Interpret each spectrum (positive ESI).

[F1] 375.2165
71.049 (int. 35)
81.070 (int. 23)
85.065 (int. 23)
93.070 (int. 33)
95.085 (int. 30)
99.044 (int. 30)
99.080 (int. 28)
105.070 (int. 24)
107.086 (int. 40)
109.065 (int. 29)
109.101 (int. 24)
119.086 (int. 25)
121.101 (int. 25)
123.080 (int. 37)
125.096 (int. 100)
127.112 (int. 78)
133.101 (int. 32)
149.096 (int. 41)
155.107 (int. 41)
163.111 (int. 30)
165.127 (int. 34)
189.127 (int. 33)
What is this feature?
Ion formula C22H31O5+; adduct and structure open. This ion alone may not settle the call. It comes off at 4.9 min.
Peak assignments: 189.127 = C13H17O+ (C9H14O4 lost); 165.127 = C11H17O+; 163.111 = C11H15O+; 155.107 = C9H15O2+; 149.096 = C10H13O+; 127.112 = C8H15O+; 119.086 = C9H11+; 109.101 = C8H13+; 109.065 = C7H9O+; 107.086 = C8H11+; 105.070 = C8H9+; 99.080 = C6H11O+; 99.044 = C5H7O2+; 95.085 = C7H11+; 93.070 = C7H9+; 85.065 = C5H9O+; 81.070 = C6H9+; 71.049 = C4H7O+

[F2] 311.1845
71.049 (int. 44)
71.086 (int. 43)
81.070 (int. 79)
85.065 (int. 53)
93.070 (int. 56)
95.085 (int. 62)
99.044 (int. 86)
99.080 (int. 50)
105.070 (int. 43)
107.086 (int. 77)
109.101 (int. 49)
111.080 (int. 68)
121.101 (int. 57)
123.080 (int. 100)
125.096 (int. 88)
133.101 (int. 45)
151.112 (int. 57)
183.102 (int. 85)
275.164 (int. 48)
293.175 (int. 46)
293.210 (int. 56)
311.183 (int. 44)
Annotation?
Ion formula C17H27O5+; adduct and structure open. It comes off at 4.9 min.
Peak assignments: 311.183 = C17H27O5+ precursor; 293.175 = C17H25O4+ (H2O lost); 275.164 = C17H23O3+ (2 H2O lost); 183.102 = C10H15O3+ (C7H12O2 lost); 151.112 = C10H15O+ (C7H12O4 lost); 111.080 = C7H11O+; 109.101 = C8H13+; 107.086 = C8H11+; 105.070 = C8H9+; 99.080 = C6H11O+; 99.044 = C5H7O2+; 95.085 = C7H11+; 93.070 = C7H9+; 85.065 = C5H9O+; 81.070 = C6H9+; 71.086 = C5H11+; 71.049 = C4H7O+

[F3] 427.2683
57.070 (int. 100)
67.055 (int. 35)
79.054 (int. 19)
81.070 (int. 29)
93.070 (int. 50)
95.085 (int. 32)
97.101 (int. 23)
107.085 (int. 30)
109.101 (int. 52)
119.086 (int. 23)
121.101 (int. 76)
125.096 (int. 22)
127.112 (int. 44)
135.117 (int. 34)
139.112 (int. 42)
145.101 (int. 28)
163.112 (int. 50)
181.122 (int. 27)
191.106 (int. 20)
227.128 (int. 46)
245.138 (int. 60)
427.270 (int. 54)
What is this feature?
The ion is best explained as C23H39O7+. It comes off at 5.9 min.
Peak assignments: 427.270 = C23H39O7+ precursor; 245.138 = C12H21O5+ (C11H18O2 lost); 227.128 = C12H19O4+; 191.106 = C12H15O2+; 181.122 = C11H17O2+; 163.112 = C11H15O+; 145.101 = C11H13+; 139.112 = C9H15O+; 135.117 = C10H15+; 127.112 = C8H15O+; 119.086 = C9H11+; 109.101 = C8H13+; 107.085 = C8H11+; 97.101 = C7H13+; 95.085 = C7H11+; 93.070 = C7H9+; 81.070 = C6H9+; 79.054 = C6H7+; 67.055 = C5H7+; 57.070 = C4H9+

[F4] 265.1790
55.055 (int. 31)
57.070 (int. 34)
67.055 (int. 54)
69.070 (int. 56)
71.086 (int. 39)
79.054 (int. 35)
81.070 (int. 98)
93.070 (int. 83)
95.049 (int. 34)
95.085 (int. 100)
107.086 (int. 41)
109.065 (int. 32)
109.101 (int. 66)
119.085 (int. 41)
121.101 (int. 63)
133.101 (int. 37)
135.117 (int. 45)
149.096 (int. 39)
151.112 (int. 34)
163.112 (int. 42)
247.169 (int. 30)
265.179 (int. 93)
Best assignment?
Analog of FA 18:3;O; mass difference -30.0470, -C2H6. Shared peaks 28, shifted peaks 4. Formula C16H24O3, [M+H]+. The scaffold is a hypothesis. It comes off at 6.2 min.
Peak assignments: 265.179 = C16H25O3+ precursor; 247.169 = C16H23O2+ (H2O lost); 163.112 = C11H15O+ (C5H10O2 lost); 151.112 = C10H15O+ (C6H10O2 lost); 149.096 = C10H13O+ (C6H12O2 lost); 135.117 = C10H15+ (C6H10O3 lost); 119.085 = C9H11+ (C7H14O3 lost); 109.101 = C8H13+ (C8H12O3 lost); 107.086 = C8H11+ (C8H14O3 lost); 95.085 = C7H11+ (C9H14O3 lost); 95.049 = C6H7O+ (C10H18O2 lost); 93.070 = C7H9+ (C9H16O3 lost); 81.070 = C6H9+ (C10H16O3 lost); 79.054 = C6H7+ (C10H18O3 lost); 71.086 = C5H11+ (C11H14O3 lost); 69.070 = C5H9+ (C11H16O3 lost); 67.055 = C5H7+ (C11H18O3 lost); 57.070 = C4H9+; 55.055 = C4H7+

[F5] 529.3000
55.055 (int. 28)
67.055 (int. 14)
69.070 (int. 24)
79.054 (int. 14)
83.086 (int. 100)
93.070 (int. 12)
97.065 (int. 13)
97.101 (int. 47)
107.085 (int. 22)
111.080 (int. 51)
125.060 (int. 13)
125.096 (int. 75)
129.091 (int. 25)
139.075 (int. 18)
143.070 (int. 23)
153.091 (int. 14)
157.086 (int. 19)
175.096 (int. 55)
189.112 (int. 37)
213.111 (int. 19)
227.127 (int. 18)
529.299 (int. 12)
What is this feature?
Ion formula probably C27H45O10+. This ion alone may not settle the call. It comes off at 5.1 min.
Peak assignments: 529.299 = C27H45O10+ precursor; 227.127 = C12H19O4+; 213.111 = C11H17O4+; 189.112 = C9H17O4+; 175.096 = C8H15O4+; 157.086 = C8H13O3+; 153.091 = C9H13O2+; 143.070 = C7H11O3+; 139.075 = C8H11O2+; 129.091 = C7H13O2+; 125.060 = C7H9O2+; 111.080 = C7H11O+; 107.085 = C8H11+; 97.101 = C7H13+; 97.065 = C6H9O+; 93.070 = C7H9+; 83.086 = C6H11+; 79.054 = C6H7+; 69.070 = C5H9+; 67.055 = C5H7+; 55.055 = C4H7+

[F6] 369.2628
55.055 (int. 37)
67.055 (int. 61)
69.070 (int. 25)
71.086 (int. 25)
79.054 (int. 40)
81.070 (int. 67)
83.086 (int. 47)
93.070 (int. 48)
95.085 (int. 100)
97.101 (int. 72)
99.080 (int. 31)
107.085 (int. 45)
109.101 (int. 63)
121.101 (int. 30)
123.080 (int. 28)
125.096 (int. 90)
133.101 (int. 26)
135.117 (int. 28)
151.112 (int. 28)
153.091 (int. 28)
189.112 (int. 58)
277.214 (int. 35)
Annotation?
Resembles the [M+H]+ spectrum of 5-(4-acetyloxy-3-hydroxy-2,5,5,8a-tetramethyl-3,4,4a,6,7,8-hexahydronaphthalen-1-yl)-3-methylpentanoic acid (CC(=O)OC1C(O)C(C)=C(CCC(C)CC(=O)O)C2(C)CCCC(C)(C)C12, m/z 381.2636); the precursor differs by -C. (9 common, 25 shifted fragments) That gives C21H36O5 ([M+H]+). Treat the relationship as a lead only. It comes off at 6.0 min.
Peak assignments: 151.112 = C10H15O+; 135.117 = C10H15+; 109.101 = C8H13+; 107.085 = C8H11+; 97.101 = C7H13+; 95.085 = C7H11+; 93.070 = C7H9+; 83.086 = C6H11+; 81.070 = C6H9+; 79.054 = C6H7+; 71.086 = C5H11+; 69.070 = C5H9+; 67.055 = C5H7+; 55.055 = C4H7+

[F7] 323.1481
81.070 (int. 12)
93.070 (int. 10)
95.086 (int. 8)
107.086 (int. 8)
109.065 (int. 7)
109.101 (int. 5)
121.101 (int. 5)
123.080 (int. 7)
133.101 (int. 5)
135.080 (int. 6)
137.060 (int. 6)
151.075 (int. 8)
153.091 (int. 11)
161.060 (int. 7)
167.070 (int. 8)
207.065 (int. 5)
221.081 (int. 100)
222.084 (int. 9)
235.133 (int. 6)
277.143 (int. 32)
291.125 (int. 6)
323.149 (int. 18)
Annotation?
Ion C17H23O6+, likely [M+H]+ of C17H22O6; structure open. It comes off at 5.2 min.
Peak assignments: 323.149 = C17H23O6+ precursor; 277.143 = C16H21O4+ (CH2O2 lost); 235.133 = C14H19O3+ (C3H4O3 lost); 221.081 = C12H13O4+ (C5H10O2 lost); 207.065 = C11H11O4+ (C6H12O2 lost); 167.070 = C9H11O3+ (C8H12O3 lost); 161.060 = C10H9O2+ (C7H14O4 lost); 153.091 = C9H13O2+ (C8H10O4 lost); 151.075 = C9H11O2+ (C8H12O4 lost); 137.060 = C8H9O2+ (C9H14O4 lost); 109.101 = C8H13+; 109.065 = C7H9O+; 107.086 = C8H11+; 95.086 = C7H11+; 93.070 = C7H9+; 81.070 = C6H9+

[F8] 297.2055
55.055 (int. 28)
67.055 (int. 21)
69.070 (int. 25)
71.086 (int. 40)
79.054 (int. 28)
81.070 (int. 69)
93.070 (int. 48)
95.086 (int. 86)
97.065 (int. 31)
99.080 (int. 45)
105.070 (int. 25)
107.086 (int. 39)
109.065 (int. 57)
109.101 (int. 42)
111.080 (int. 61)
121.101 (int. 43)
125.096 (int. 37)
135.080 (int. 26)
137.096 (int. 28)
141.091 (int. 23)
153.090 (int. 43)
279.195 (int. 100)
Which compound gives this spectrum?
Ion C17H29O4+, likely [M+H]+ of C17H28O4; structure open. It comes off at 5.1 min.
Peak assignments: 279.195 = C17H27O3+ (H2O lost); 153.090 = C9H13O2+ (C8H16O2 lost); 141.091 = C8H13O2+ (C9H16O2 lost); 137.096 = C9H13O+ (C8H16O3 lost); 111.080 = C7H11O+ (C10H18O3 lost); 109.101 = C8H13+ (C9H16O4 lost); 109.065 = C7H9O+ (C10H20O3 lost); 107.086 = C8H11+ (C9H18O4 lost); 105.070 = C8H9+ (C9H20O4 lost); 99.080 = C6H11O+ (C11H18O3 lost); 97.065 = C6H9O+; 95.086 = C7H11+; 93.070 = C7H9+; 81.070 = C6H9+; 79.054 = C6H7+; 71.086 = C5H11+; 69.070 = C5H9+; 67.055 = C5H7+; 55.055 = C4H7+

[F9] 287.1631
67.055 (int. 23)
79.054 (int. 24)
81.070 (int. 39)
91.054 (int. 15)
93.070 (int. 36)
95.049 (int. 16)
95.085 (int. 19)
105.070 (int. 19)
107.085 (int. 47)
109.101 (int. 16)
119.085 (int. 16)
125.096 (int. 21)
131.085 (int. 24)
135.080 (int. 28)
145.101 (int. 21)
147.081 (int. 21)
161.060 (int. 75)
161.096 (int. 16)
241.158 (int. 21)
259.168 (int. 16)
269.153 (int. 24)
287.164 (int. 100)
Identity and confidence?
Ion formula C18H23O3+; adduct and structure open. It comes off at 5.6 min.
Peak assignments: 287.164 = C18H23O3+ precursor; 269.153 = C18H21O2+ (H2O lost); 259.168 = C17H23O2+ (CO lost); 241.158 = C17H21O+ (CH2O2 lost); 161.096 = C11H13O+ (C7H10O2 lost); 161.060 = C10H9O2+ (C8H14O lost); 147.081 = C10H11O+ (C8H12O2 lost); 145.101 = C11H13+ (C7H10O3 lost); 131.085 = C10H11+ (C8H12O3 lost); 119.085 = C9H11+ (C9H12O3 lost); 109.101 = C8H13+ (C10H10O3 lost); 107.085 = C8H11+ (C10H12O3 lost); 105.070 = C8H9+ (C10H14O3 lost); 95.085 = C7H11+ (C11H12O3 lost); 95.049 = C6H7O+ (C12H16O2 lost); 93.070 = C7H9+ (C11H14O3 lost); 91.054 = C7H7+ (C11H16O3 lost); 81.070 = C6H9+; 79.054 = C6H7+; 67.055 = C5H7+

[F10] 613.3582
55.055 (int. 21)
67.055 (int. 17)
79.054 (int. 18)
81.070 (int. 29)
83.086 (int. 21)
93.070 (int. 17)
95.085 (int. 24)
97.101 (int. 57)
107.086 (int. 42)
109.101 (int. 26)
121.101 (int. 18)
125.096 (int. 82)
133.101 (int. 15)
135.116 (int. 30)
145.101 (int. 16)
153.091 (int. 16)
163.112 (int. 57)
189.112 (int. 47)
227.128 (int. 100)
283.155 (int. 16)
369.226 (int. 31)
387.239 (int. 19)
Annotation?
Ion C32H53O11+, likely [M+H]+ of C32H52O11; structure open. It comes off at 5.9 min.
Peak assignments: 369.226 = C20H33O6+; 227.128 = C12H19O4+; 189.112 = C9H17O4+; 163.112 = C11H15O+; 153.091 = C9H13O2+; 145.101 = C11H13+; 135.116 = C10H15+; 109.101 = C8H13+; 107.086 = C8H11+; 97.101 = C7H13+; 95.085 = C7H11+; 93.070 = C7H9+; 83.086 = C6H11+; 81.070 = C6H9+; 79.054 = C6H7+; 67.055 = C5H7+; 55.055 = C4H7+

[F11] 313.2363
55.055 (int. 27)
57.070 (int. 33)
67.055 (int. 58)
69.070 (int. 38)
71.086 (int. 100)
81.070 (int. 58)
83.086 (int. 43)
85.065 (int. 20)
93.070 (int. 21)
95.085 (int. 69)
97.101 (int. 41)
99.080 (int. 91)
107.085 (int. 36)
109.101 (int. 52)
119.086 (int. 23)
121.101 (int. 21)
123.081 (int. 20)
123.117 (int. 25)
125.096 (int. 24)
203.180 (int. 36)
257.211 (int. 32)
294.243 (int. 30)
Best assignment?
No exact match. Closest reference: MG 16:1 ([M+H-H2O]+ 311.2581), shifted by +1.9793 (+O -CH2). 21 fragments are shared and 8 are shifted. Ion formula C18H33O4+. The scaffold is a hypothesis. It comes off at 5.6 min.
Peak assignments: 123.117 = C9H15+ (C9H18O4 lost); 119.086 = C9H11+ (C9H22O4 lost); 109.101 = C8H13+; 107.085 = C8H11+; 99.080 = C6H11O+; 97.101 = C7H13+; 95.085 = C7H11+; 93.070 = C7H9+; 85.065 = C5H9O+; 83.086 = C6H11+; 81.070 = C6H9+; 71.086 = C5H11+; 69.070 = C5H9+; 67.055 = C5H7+; 57.070 = C4H9+; 55.055 = C4H7+

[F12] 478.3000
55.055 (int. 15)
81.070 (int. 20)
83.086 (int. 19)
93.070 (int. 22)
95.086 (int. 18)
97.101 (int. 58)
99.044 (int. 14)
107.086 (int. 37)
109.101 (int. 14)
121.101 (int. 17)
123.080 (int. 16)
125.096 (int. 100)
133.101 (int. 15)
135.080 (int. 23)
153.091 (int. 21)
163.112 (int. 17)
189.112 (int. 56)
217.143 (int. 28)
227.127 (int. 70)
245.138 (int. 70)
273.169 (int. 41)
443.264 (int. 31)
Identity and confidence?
Ion C23H44NO9+, likely [M+NH4]+ of C23H40O9; structure open. Class: Glycerolipids. It comes off at 5.5 min.
Candidates for C23H40O9 [M+NH4]+, with the chance of each: CCOC(=O)CCCCCCCC(=O)OCC(O)COC(=O)CCCCCCCC(=O)O (in silico): 8%; CCOC(=O)CCCCCCCC(=O)OCC(CO)OC(=O)CCCCCCCC(=O)O (in silico): 6%; CCOC(=O)CCCCCCCC(=O)OC(CO)COC(=O)CCCCCCCC(=O)O (in silico): 3%; none of these: 83%
Peak assignments: 443.264 = C23H39O8+ (H2O + NH3 lost); 273.169 = C14H25O5+; 245.138 = C12H21O5+; 227.127 = C12H19O4+; 217.143 = C11H21O4+; 189.112 = C9H17O4+; 163.112 = C11H15O+; 153.091 = C9H13O2+; 109.101 = C8H13+; 107.086 = C8H11+; 99.044 = C5H7O2+; 97.101 = C7H13+; 95.086 = C7H11+; 93.070 = C7H9+; 83.086 = C6H11+; 81.070 = C6H9+; 55.055 = C4H7+

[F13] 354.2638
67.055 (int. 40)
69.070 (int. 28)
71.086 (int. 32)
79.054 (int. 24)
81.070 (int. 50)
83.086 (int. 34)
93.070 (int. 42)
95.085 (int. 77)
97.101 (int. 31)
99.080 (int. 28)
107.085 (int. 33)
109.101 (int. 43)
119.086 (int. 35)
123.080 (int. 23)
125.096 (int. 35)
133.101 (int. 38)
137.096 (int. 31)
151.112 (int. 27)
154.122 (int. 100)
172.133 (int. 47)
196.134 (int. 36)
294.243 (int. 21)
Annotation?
Ion formula probably C20H36NO4+. This ion alone may not settle the call. It comes off at 5.6 min.
Peak assignments: 294.243 = C18H32NO2+ (C2H4O2 lost); 196.134 = C11H18NO2+ (C9H18O2 lost); 172.133 = C9H18NO2+ (C11H18O2 lost); 154.122 = C9H16NO+; 151.112 = C10H15O+; 137.096 = C9H13O+; 119.086 = C9H11+; 109.101 = C8H13+; 107.085 = C8H11+; 99.080 = C6H11O+; 97.101 = C7H13+; 95.085 = C7H11+; 93.070 = C7H9+; 83.086 = C6H11+; 81.070 = C6H9+; 79.054 = C6H7+; 71.086 = C5H11+; 69.070 = C5H9+; 67.055 = C5H7+

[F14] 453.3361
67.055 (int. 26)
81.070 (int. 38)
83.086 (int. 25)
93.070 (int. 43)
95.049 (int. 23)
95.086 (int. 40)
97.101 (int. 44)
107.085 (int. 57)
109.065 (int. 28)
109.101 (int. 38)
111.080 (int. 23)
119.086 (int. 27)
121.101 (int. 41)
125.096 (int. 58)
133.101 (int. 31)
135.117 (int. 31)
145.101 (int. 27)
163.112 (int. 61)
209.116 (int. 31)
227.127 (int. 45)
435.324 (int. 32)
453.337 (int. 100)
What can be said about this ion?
Ion formula probably C30H45O3+. It comes off at 4.9 min.
Peak assignments: 453.337 = C30H45O3+ precursor; 209.116 = C12H17O3+; 163.112 = C11H15O+; 145.101 = C11H13+; 135.117 = C10H15+; 119.086 = C9H11+; 111.080 = C7H11O+; 109.101 = C8H13+; 109.065 = C7H9O+; 107.085 = C8H11+; 97.101 = C7H13+; 95.086 = C7H11+; 95.049 = C6H7O+; 93.070 = C7H9+; 83.086 = C6H11+; 81.070 = C6H9+; 67.055 = C5H7+

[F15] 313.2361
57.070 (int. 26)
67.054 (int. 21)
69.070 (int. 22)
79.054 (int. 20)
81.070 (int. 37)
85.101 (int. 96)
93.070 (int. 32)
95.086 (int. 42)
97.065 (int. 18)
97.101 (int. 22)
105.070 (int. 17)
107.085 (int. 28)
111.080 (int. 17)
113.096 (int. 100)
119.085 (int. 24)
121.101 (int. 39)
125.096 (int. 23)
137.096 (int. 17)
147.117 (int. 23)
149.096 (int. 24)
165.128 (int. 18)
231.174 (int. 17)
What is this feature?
Ion formula C18H33O4+; adduct and structure open. It comes off at 5.0 min.
Peak assignments: 231.174 = C16H23O+ (C2H10O3 lost); 165.128 = C11H17O+ (C7H16O3 lost); 149.096 = C10H13O+ (C8H20O3 lost); 147.117 = C11H15+ (C7H18O4 lost); 137.096 = C9H13O+ (C9H20O3 lost); 119.085 = C9H11+ (C9H22O4 lost); 113.096 = C7H13O+; 111.080 = C7H11O+; 107.085 = C8H11+; 105.070 = C8H9+; 97.101 = C7H13+; 97.065 = C6H9O+; 95.086 = C7H11+; 93.070 = C7H9+; 85.101 = C6H13+; 81.070 = C6H9+; 79.054 = C6H7+; 69.070 = C5H9+; 67.054 = C5H7+; 57.070 = C4H9+

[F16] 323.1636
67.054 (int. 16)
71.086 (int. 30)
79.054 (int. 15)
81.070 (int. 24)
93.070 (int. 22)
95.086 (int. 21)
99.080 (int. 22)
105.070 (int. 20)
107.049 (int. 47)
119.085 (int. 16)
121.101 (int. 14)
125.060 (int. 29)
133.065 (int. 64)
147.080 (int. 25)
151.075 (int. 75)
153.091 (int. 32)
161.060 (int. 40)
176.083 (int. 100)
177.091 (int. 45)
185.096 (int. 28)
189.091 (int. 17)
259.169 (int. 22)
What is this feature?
Formula only (level 4): ion C21H23O3+; adduct uncertain. It comes off at 5.6 min.
Peak assignments: 189.091 = C12H13O2+ (C9H10O lost); 185.096 = C13H13O+ (C8H10O2 lost); 177.091 = C11H13O2+ (C10H10O lost); 176.083 = C11H12O2+•; 161.060 = C10H9O2+ (C11H14O lost); 153.091 = C9H13O2+ (C12H10O lost); 151.075 = C9H11O2+ (C12H12O lost); 147.080 = C10H11O+ (C11H12O2 lost); 133.065 = C9H9O+ (C12H14O2 lost); 125.060 = C7H9O2+ (C14H14O lost); 119.085 = C9H11+; 107.049 = C7H7O+; 105.070 = C8H9+; 99.080 = C6H11O+; 95.086 = C7H11+; 93.070 = C7H9+; 81.070 = C6H9+; 79.054 = C6H7+; 71.086 = C5H11+; 67.054 = C5H7+

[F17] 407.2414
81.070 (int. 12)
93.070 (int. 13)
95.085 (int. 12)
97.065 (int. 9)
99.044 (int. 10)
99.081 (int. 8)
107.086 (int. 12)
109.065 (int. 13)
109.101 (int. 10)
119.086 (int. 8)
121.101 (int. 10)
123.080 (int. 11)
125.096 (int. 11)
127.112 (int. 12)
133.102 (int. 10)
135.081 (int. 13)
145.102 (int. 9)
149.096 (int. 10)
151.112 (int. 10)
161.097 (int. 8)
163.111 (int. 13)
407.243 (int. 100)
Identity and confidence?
Ion C23H35O6+; neutral C23H34O6, RDBE 7; structure open. It comes off at 5.0 min.
Peak assignments: 407.243 = C23H35O6+ precursor; 163.111 = C11H15O+; 151.112 = C10H15O+; 149.096 = C10H13O+; 145.102 = C11H13+; 127.112 = C8H15O+; 119.086 = C9H11+; 109.101 = C8H13+; 109.065 = C7H9O+; 107.086 = C8H11+; 99.081 = C6H11O+; 99.044 = C5H7O2+; 97.065 = C6H9O+; 95.085 = C7H11+; 93.070 = C7H9+; 81.070 = C6H9+

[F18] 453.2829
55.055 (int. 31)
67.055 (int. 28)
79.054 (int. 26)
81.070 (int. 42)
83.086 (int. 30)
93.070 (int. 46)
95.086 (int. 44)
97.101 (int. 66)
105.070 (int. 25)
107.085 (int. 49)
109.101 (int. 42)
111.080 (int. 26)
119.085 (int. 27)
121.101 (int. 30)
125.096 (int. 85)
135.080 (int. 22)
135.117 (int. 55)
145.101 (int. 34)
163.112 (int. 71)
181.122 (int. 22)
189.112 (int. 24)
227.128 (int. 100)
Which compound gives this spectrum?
C25H41O7+ fits the precursor and fragments; [M+H]+ of C25H40O7. Structure not assigned. It comes off at 5.9 min.
Peak assignments: 227.128 = C12H19O4+; 189.112 = C9H17O4+; 181.122 = C11H17O2+; 163.112 = C11H15O+; 145.101 = C11H13+; 135.117 = C10H15+; 119.085 = C9H11+; 111.080 = C7H11O+; 109.101 = C8H13+; 107.085 = C8H11+; 105.070 = C8H9+; 97.101 = C7H13+; 95.086 = C7H11+; 93.070 = C7H9+; 83.086 = C6H11+; 81.070 = C6H9+; 79.054 = C6H7+; 67.055 = C5H7+; 55.055 = C4H7+

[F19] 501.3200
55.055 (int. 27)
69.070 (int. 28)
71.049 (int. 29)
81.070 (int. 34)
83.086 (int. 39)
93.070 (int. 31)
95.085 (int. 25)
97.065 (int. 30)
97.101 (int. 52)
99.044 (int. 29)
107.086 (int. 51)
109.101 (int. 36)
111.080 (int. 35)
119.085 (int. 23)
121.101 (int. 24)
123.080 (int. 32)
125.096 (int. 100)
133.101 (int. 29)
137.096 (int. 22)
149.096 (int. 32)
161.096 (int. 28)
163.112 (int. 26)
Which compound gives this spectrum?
Ion formula probably C30H45O6+. It comes off at 4.9 min.
Peak assignments: 163.112 = C11H15O+; 161.096 = C11H13O+; 149.096 = C10H13O+; 137.096 = C9H13O+; 119.085 = C9H11+; 111.080 = C7H11O+; 109.101 = C8H13+; 107.086 = C8H11+; 99.044 = C5H7O2+; 97.101 = C7H13+; 97.065 = C6H9O+; 95.085 = C7H11+; 93.070 = C7H9+; 83.086 = C6H11+; 81.070 = C6H9+; 71.049 = C4H7O+; 69.070 = C5H9+; 55.055 = C4H7+

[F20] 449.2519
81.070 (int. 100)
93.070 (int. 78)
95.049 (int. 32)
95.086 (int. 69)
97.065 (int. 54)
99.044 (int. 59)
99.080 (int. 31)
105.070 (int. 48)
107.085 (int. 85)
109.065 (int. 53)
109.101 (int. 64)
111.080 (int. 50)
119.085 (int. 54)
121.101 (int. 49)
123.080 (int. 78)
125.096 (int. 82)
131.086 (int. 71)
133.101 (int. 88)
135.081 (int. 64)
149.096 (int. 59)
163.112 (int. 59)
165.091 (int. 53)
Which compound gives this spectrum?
Formula C25H36O7 ([M+H]+), rings plus double bonds: 8. No structure assigned. It comes off at 5.4 min.
Peak assignments: 165.091 = C10H13O2+; 163.112 = C11H15O+; 149.096 = C10H13O+; 131.086 = C10H11+; 119.085 = C9H11+; 111.080 = C7H11O+; 109.101 = C8H13+; 109.065 = C7H9O+; 107.085 = C8H11+; 105.070 = C8H9+; 99.080 = C6H11O+; 99.044 = C5H7O2+; 97.065 = C6H9O+; 95.086 = C7H11+; 95.049 = C6H7O+; 93.070 = C7H9+; 81.070 = C6H9+

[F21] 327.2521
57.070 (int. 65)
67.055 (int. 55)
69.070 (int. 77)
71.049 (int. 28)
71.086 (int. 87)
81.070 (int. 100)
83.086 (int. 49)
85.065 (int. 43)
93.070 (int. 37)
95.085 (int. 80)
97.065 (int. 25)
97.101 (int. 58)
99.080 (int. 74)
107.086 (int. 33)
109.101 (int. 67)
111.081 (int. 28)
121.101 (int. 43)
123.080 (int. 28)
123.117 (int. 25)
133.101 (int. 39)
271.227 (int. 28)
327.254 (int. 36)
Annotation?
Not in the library, but it fragments like MG 16:1 offset by -2.0157 = -H2. 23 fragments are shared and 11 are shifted. Formula C19H34O4, [M+H]+. Most simply two fewer hydrogens (one more ring or double bond), position undetermined. The link is tentative. It comes off at 5.9 min.
Peak assignments: 327.254 = C19H35O4+ precursor; 123.117 = C9H15+; 111.081 = C7H11O+; 109.101 = C8H13+; 107.086 = C8H11+; 97.101 = C7H13+; 97.065 = C6H9O+; 95.085 = C7H11+; 93.070 = C7H9+; 85.065 = C5H9O+; 83.086 = C6H11+; 81.070 = C6H9+; 71.086 = C5H11+; 69.070 = C5H9+; 67.055 = C5H7+; 57.070 = C4H9+

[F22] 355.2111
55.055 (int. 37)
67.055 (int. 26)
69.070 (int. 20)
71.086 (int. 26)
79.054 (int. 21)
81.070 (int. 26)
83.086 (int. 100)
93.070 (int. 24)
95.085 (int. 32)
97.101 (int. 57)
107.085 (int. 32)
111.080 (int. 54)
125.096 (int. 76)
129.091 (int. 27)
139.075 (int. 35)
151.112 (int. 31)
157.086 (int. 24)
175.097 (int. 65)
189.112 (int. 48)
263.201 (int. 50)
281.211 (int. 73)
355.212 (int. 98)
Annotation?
Ion formula probably C19H31O6+. It comes off at 5.3 min.
Peak assignments: 355.212 = C19H31O6+ precursor; 281.211 = C17H29O3+ (C2H2O3 lost); 263.201 = C17H27O2+ (C2H4O4 lost); 189.112 = C9H17O4+ (C10H14O2 lost); 175.097 = C8H15O4+ (C11H16O2 lost); 157.086 = C8H13O3+ (C11H18O3 lost); 151.112 = C10H15O+; 139.075 = C8H11O2+; 129.091 = C7H13O2+; 111.080 = C7H11O+; 107.085 = C8H11+; 97.101 = C7H13+; 95.085 = C7H11+; 93.070 = C7H9+; 83.086 = C6H11+; 81.070 = C6H9+; 79.054 = C6H7+; 71.086 = C5H11+; 69.070 = C5H9+; 67.055 = C5H7+; 55.055 = C4H7+

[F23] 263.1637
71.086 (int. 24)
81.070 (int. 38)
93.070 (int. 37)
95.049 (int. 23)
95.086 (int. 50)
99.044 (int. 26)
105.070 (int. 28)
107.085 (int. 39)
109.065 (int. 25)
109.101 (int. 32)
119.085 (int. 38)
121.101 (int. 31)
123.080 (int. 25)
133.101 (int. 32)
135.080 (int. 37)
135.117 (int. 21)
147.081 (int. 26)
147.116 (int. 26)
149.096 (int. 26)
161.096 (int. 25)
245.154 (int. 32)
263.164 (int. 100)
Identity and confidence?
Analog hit: FA 18:3;O2 | [M+H-H2O]+ | delta -30.0470 | -C2H6. 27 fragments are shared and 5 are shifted. That gives C16H23O3+. The formula is firmer than the structure. It comes off at 5.1 min.
Peak assignments: 263.164 = C16H23O3+ precursor; 245.154 = C16H21O2+ (H2O lost); 149.096 = C10H13O+ (C6H10O2 lost); 147.116 = C11H15+ (C5H8O3 lost); 147.081 = C10H11O+ (C6H12O2 lost); 135.117 = C10H15+ (C6H8O3 lost); 119.085 = C9H11+ (C7H12O3 lost); 109.101 = C8H13+ (C8H10O3 lost); 109.065 = C7H9O+ (C9H14O2 lost); 107.085 = C8H11+ (C8H12O3 lost); 105.070 = C8H9+ (C8H14O3 lost); 95.086 = C7H11+ (C9H12O3 lost); 95.049 = C6H7O+ (C10H16O2 lost); 93.070 = C7H9+ (C9H14O3 lost); 81.070 = C6H9+ (C10H14O3 lost)

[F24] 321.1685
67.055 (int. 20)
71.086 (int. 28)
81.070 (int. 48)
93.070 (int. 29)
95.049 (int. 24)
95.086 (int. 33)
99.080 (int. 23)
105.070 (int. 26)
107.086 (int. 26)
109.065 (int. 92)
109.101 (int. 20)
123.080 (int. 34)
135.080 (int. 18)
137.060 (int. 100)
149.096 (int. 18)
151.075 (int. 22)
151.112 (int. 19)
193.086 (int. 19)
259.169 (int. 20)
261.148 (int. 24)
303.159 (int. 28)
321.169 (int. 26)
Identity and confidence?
Ion formula C18H25O5+; adduct and structure open. It comes off at 5.3 min.
Peak assignments: 321.169 = C18H25O5+ precursor; 303.159 = C18H23O4+ (H2O lost); 261.148 = C16H21O3+ (C2H4O2 lost); 259.169 = C17H23O2+ (CH2O3 lost); 193.086 = C11H13O3+ (C7H12O2 lost); 151.112 = C10H15O+ (C8H10O4 lost); 151.075 = C9H11O2+ (C9H14O3 lost); 149.096 = C10H13O+ (C8H12O4 lost); 137.060 = C8H9O2+ (C10H16O3 lost); 109.101 = C8H13+; 109.065 = C7H9O+; 107.086 = C8H11+; 105.070 = C8H9+; 99.080 = C6H11O+; 95.086 = C7H11+; 95.049 = C6H7O+; 93.070 = C7H9+; 81.070 = C6H9+; 71.086 = C5H11+; 67.055 = C5H7+

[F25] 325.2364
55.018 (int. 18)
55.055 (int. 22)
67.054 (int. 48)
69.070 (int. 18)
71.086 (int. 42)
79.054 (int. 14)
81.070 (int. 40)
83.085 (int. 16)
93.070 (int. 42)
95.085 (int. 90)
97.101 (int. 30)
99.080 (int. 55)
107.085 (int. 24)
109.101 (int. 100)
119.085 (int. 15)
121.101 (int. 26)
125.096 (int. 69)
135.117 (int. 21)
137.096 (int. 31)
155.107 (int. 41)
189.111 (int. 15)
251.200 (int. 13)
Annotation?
Ion formula C19H33O4+; adduct and structure open. It comes off at 5.7 min.
Peak assignments: 251.200 = C16H27O2+ (C3H6O2 lost); 189.111 = C9H17O4+ (C10H16 lost); 155.107 = C9H15O2+ (C10H18O2 lost); 137.096 = C9H13O+ (C10H20O3 lost); 135.117 = C10H15+ (C9H18O4 lost); 119.085 = C9H11+; 109.101 = C8H13+; 107.085 = C8H11+; 99.080 = C6H11O+; 97.101 = C7H13+; 95.085 = C7H11+; 93.070 = C7H9+; 83.085 = C6H11+; 81.070 = C6H9+; 79.054 = C6H7+; 71.086 = C5H11+; 69.070 = C5H9+; 67.054 = C5H7+; 55.055 = C4H7+; 55.018 = C3H3O+

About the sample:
Species: Homo sapiens
MS platform: Q Exactive
Time: visit 1
Method: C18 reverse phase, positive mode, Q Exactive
Extract: ethanol-water (9:1)
Treatment: sleep restriction/sleep loss
Material: stool
Data set: ONR Primary - Stool
